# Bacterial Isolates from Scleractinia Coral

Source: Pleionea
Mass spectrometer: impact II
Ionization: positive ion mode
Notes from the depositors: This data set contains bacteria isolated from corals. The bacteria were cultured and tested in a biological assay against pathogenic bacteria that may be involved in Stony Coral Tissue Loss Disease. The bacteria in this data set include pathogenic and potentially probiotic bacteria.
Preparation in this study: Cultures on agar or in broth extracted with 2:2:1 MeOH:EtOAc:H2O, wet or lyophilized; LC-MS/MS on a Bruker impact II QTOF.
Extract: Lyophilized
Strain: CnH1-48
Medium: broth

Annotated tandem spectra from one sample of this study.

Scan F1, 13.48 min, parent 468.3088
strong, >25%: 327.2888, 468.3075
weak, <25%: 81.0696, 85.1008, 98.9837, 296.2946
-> Level 3: LPE 17:0 | C22H46NO7P | [M+H]+. The spectrum gives chain length, not branching or attachment site.

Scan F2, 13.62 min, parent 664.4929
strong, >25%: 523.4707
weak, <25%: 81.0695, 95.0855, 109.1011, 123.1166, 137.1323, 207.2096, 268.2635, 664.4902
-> Level 3: PE 30:0 | C35H70NO8P | [M+H]+.

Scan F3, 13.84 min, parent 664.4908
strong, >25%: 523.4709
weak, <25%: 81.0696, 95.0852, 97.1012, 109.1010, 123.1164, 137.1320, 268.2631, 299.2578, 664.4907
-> Fragments are those of a phosphatidylethanolamine. Mass fits PE 30:0, C35H70NO8P, as [M+H]+.

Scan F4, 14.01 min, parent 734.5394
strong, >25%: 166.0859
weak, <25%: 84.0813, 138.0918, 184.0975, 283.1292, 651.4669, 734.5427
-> No confident match or formula.

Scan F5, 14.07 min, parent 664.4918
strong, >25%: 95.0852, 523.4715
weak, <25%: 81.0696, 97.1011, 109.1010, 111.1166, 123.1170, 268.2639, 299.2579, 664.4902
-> [M+H]+ of PE 30:0, C35H70NO8P (rule-based lipid annotation). Only the total of carbons and double bonds is known.

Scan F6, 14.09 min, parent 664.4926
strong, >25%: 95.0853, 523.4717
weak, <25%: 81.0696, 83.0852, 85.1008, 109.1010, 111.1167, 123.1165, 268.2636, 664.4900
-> Level 3: PE 30:0 | C35H70NO8P | [M+H]+.

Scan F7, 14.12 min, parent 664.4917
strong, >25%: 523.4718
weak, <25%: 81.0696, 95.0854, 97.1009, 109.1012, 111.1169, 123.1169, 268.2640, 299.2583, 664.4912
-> Level 3: PE 30:0 | C35H70NO8P | [M+H]+.

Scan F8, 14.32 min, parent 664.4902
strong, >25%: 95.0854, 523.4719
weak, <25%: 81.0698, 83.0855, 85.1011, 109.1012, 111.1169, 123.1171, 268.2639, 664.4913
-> [M+H]+ of PE 30:0, C35H70NO8P (rule-based lipid annotation).

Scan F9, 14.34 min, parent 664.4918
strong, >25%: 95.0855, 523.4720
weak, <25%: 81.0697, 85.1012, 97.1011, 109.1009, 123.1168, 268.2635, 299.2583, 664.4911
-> Level 3: PE 30:0 | C35H70NO8P | [M+H]+.

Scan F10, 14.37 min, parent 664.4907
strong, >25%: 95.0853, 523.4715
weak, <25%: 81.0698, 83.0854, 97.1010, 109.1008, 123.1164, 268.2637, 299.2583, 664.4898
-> Peaks explained: 523.4715 C33H63O4+, 109.1008 C8H13+, 95.0853 C7H11+, 81.0698 C6H9+. Fragments are those of a phosphatidylethanolamine. Mass fits PE 30:0, C35H70NO8P, as [M+H]+.

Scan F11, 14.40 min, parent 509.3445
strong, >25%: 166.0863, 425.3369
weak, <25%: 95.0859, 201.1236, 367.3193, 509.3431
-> Unknown.

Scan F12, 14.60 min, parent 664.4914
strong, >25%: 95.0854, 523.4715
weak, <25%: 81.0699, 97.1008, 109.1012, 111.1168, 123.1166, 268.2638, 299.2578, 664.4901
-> Assigned ions: 523.4715 C33H63O4+, 268.2638 C17H34NO+, 123.1166 C9H15+, 109.1012 C8H13+, 95.0854 C7H11+, 81.0699 C6H9+. Level 3: PE 30:0 | C35H70NO8P | [M+H]+.

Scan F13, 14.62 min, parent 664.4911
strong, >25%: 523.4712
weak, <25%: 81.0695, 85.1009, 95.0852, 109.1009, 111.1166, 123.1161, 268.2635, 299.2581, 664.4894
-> Assigned ions: 523.4712 C33H63O4+, 95.0852 C7H11+. PE 30:0, C35H70NO8P, [M+H]+; phosphatidylethanolamine by its class-specific fragments.

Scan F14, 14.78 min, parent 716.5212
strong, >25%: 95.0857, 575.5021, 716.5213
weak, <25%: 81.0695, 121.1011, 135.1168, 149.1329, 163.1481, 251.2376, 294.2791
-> Lipid: PE 34:2 (C39H74NO8P, [M+H]+).

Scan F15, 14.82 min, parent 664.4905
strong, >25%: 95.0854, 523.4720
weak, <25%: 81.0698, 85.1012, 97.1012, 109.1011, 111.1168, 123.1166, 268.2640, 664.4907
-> [M+H]+ of PE 30:0, C35H70NO8P (rule-based lipid annotation).

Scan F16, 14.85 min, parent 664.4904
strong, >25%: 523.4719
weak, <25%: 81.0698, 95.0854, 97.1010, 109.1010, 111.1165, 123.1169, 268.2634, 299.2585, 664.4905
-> Peaks explained: 523.4719 C33H63O4+, 268.2634 C17H34NO+, 109.1010 C8H13+, 95.0854 C7H11+. Lipid: PE 30:0 (C35H70NO8P, [M+H]+).

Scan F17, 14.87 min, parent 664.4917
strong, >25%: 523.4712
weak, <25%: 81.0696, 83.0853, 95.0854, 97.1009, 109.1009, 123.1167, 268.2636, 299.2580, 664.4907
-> Level 3: PE 30:0 | C35H70NO8P | [M+H]+.

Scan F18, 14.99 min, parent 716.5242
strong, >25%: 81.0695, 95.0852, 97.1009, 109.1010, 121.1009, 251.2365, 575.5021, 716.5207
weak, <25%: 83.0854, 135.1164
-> phosphatidylethanolamine; PE 34:2; C39H74NO8P; [M+H]+.

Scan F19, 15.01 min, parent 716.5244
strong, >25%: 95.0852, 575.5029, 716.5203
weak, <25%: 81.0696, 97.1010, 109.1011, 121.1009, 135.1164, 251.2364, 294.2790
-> Peaks explained: 575.5029 C37H67O4+, 251.2364 C17H31O+, 121.1009 C9H13+, 97.1010 C7H13+, 95.0852 C7H11+, 81.0696 C6H9+. Level 3: PE 34:2 | C39H74NO8P | [M+H]+.

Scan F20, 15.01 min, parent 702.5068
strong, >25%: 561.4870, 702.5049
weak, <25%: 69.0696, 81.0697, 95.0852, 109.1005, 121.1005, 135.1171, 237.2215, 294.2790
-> Assigned ions: 561.4870 C36H65O4+, 237.2215 C16H29O+, 121.1005 C9H13+, 109.1005 C8H13+, 95.0852 C7H11+, 81.0697 C6H9+. [M+H]+ of PE 33:2, C38H72NO8P (rule-based lipid annotation).

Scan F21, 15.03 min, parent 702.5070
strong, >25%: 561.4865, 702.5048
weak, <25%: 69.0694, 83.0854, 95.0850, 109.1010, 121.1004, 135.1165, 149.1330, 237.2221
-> Peaks explained: 561.4865 C36H65O4+, 135.1165 C10H15+, 121.1004 C9H13+, 95.0850 C7H11+. PE 33:2, C38H72NO8P, [M+H]+; phosphatidylethanolamine by its class-specific fragments.

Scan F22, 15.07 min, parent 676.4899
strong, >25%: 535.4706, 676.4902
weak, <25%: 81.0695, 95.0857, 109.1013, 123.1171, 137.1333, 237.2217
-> phosphatidylethanolamine; PE 31:1; C36H70NO8P; [M+H]+.

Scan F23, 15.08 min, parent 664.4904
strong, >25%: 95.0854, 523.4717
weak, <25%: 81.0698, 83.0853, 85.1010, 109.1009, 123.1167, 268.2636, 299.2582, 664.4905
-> Assigned ions: 523.4717 C33H63O4+, 268.2636 C17H34NO+, 109.1009 C8H13+, 95.0854 C7H11+. phosphatidylethanolamine; PE 30:0; C35H70NO8P; [M+H]+.

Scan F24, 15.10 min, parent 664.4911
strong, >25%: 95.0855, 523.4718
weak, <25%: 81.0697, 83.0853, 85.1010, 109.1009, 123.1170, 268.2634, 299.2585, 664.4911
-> PE 30:0, C35H70NO8P, [M+H]+; phosphatidylethanolamine by its class-specific fragments.

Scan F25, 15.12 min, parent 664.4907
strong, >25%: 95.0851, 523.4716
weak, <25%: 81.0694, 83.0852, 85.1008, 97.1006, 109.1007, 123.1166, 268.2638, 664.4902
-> Assigned ions: 523.4716 C33H63O4+, 109.1007 C8H13+, 95.0851 C7H11+. Fragments are those of a phosphatidylethanolamine. Mass fits PE 30:0, C35H70NO8P, as [M+H]+.

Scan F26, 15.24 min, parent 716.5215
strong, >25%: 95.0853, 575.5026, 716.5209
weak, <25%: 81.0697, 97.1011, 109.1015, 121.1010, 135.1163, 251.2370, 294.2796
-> Main product ions: 575.5026 C37H67O4+, 95.0853 C7H11+. Lipid: PE 34:2 (C39H74NO8P, [M+H]+).

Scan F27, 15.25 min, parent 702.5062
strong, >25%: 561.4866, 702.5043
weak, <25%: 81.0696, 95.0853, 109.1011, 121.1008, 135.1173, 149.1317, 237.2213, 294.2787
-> Lipid: PE 33:2 (C38H72NO8P, [M+H]+).

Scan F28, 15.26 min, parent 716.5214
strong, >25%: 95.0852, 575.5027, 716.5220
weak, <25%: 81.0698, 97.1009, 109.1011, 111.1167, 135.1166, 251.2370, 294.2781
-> Fragments are those of a phosphatidylethanolamine. Mass fits PE 34:2, C39H74NO8P, as [M+H]+.

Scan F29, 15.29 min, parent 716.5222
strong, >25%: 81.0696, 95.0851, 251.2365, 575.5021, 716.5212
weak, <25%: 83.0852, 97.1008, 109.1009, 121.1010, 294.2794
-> [M+H]+ of PE 34:2, C39H74NO8P (rule-based lipid annotation).

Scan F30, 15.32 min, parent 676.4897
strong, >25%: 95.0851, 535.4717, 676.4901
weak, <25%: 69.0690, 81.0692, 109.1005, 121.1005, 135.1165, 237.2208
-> Fragment formulas: 535.4717 C34H63O4+, 95.0851 C7H11+, 81.0692 C6H9+. Fragments are those of a phosphatidylethanolamine. Mass fits PE 31:1, C36H70NO8P, as [M+H]+. Sum composition; the individual chains are not resolved.

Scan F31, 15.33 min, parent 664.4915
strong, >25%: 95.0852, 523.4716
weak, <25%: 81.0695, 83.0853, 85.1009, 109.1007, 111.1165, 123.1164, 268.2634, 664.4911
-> [M+H]+ of PE 30:0, C35H70NO8P (rule-based lipid annotation). Sum composition; the individual chains are not resolved.

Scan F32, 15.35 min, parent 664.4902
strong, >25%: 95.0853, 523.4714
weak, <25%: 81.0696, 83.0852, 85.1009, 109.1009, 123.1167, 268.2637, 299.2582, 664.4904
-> [M+H]+ of PE 30:0, C35H70NO8P (rule-based lipid annotation).

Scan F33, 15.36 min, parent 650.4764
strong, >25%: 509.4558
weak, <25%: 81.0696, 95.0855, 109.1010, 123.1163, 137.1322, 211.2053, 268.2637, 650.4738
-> Peaks explained: 509.4558 C32H61O4+, 109.1010 C8H13+, 95.0855 C7H11+. PE 29:0, C34H68NO8P, [M+H]+; phosphatidylethanolamine by its class-specific fragments.

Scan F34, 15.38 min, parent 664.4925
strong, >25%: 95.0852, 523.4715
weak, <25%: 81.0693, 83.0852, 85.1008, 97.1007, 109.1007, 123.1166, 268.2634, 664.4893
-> Level 3: PE 30:0 | C35H70NO8P | [M+H]+.

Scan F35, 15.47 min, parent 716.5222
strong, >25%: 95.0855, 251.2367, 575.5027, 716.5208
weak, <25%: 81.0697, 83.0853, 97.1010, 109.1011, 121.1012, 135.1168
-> Fragments are those of a phosphatidylethanolamine. Mass fits PE 34:2, C39H74NO8P, as [M+H]+.

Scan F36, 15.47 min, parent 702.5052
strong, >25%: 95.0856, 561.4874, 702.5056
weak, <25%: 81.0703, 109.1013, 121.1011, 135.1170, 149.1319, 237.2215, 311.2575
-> Fragment formulas: 561.4874 C36H65O4+, 135.1170 C10H15+, 95.0856 C7H11+. [M+H]+ of PE 33:2, C38H72NO8P (rule-based lipid annotation). Only the total of carbons and double bonds is known.

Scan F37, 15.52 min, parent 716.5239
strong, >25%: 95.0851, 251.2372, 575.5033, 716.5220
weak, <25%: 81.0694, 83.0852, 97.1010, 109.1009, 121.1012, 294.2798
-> Peaks explained: 575.5033 C37H67O4+, 251.2372 C17H31O+, 97.1010 C7H13+, 95.0851 C7H11+, 83.0852 C6H11+, 81.0694 C6H9+. Level 3: PE 34:2 | C39H74NO8P | [M+H]+.

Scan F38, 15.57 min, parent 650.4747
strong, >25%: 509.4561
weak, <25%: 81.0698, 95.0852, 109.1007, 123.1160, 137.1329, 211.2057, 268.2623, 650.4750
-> Peaks explained: 509.4561 C32H61O4+, 109.1007 C8H13+, 95.0852 C7H11+, 81.0698 C6H9+. Fragments are those of a phosphatidylethanolamine. Mass fits PE 29:0, C34H68NO8P, as [M+H]+.
